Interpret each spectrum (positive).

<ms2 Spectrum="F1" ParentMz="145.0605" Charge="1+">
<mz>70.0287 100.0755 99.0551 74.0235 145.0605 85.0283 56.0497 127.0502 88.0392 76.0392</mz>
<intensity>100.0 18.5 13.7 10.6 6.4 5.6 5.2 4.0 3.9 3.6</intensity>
<assignment>"C3H4NO+" "" "C4H7N2O+" "C2H4NO2+" "precursor" "C4H5O2+" "C3H6N+" "C5H7N2O2+" "" ""</assignment>
</ms2>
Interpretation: Ion C5H9N2O3+, likely [M+H]+ of C5H8N2O3; structure open. Class: Carboxylic acids and derivatives. RT = 1.6 min.
Candidates for C5H8N2O3 [M+H]+, with the chance of each: NC=CC(=O)NCC(=O)O (in silico) (0.11); something else (0.89)

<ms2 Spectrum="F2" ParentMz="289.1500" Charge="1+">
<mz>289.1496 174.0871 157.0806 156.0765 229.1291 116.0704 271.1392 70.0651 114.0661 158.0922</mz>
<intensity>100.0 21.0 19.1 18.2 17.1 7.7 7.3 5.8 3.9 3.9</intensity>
<assignment>"precursor" "C6H12N3O3+" "" "C6H10N3O2+" "C9H17N4O3+" "C5H10NO2+" "C11H19N4O4+" "C4H8N+" "C4H8N3O+" "C6H12N3O2+"</assignment>
</ms2>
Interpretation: Ion C11H21N4O5+, likely [M+H]+ of C11H20N4O5; structure open. RT = 1.7 min.
Candidates for C11H20N4O5 [M+H]+, with the chance of each: NC(CCCN=C1NC(=O)C(CC(O)CO)N1)C(=O)O (0.49); CC1(C(O)CO)NC(=NCCCC(N)C(=O)O)NC1=O (0.06); something else (0.45)

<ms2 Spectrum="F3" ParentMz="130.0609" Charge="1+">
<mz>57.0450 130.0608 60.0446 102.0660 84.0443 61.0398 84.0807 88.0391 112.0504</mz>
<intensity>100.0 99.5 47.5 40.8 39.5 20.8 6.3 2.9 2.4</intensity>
<assignment>"C2H5N2+" "precursor" "C2H6NO+" "C3H8N3O+" "" "" "" "" ""</assignment>
</ms2>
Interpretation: Composition C4H8N3O2+; not identified further. Possibly formed in the source. RT = 1.7 min

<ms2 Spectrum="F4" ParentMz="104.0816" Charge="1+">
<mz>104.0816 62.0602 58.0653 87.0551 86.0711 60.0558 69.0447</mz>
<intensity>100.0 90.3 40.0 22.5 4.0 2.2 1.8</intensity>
<assignment>"precursor" "C2H8NO+" "" "C3H7N2O+" "C3H8N3+" "" ""</assignment>
</ms2>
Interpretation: Ion C3H10N3O+, likely [M+H]+ of C3H9N3O; structure open. Class: Organonitrogen compounds. RT = 1.7 min.
Candidates for C3H9N3O [M+H]+, with the chance of each: 2-(2-hydroxyethyl)guanidine, NC(N)=NCCO (0.43); something else (0.57)

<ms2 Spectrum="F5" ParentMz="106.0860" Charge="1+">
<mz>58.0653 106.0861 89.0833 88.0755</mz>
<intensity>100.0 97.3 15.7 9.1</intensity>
<assignment>"C3H8N+" "precursor" "" "C4H10NO+"</assignment>
</ms2>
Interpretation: Ion C4H12NO2+, likely [M+H]+ of C4H11NO2; structure open. RT = 1.7 min.
Candidates for C4H11NO2 [M+H]+, with the chance of each: 2-hydroxy-N,N-dimethylethanamine oxide, C[N+](C)([O-])CCO (0.49); something else (0.51)

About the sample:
Source: Homo sapiens
Sample: material: urine; method: LC-MS/MS positive, data-dependent MS2 setting IE2; treatment: smokers
Project: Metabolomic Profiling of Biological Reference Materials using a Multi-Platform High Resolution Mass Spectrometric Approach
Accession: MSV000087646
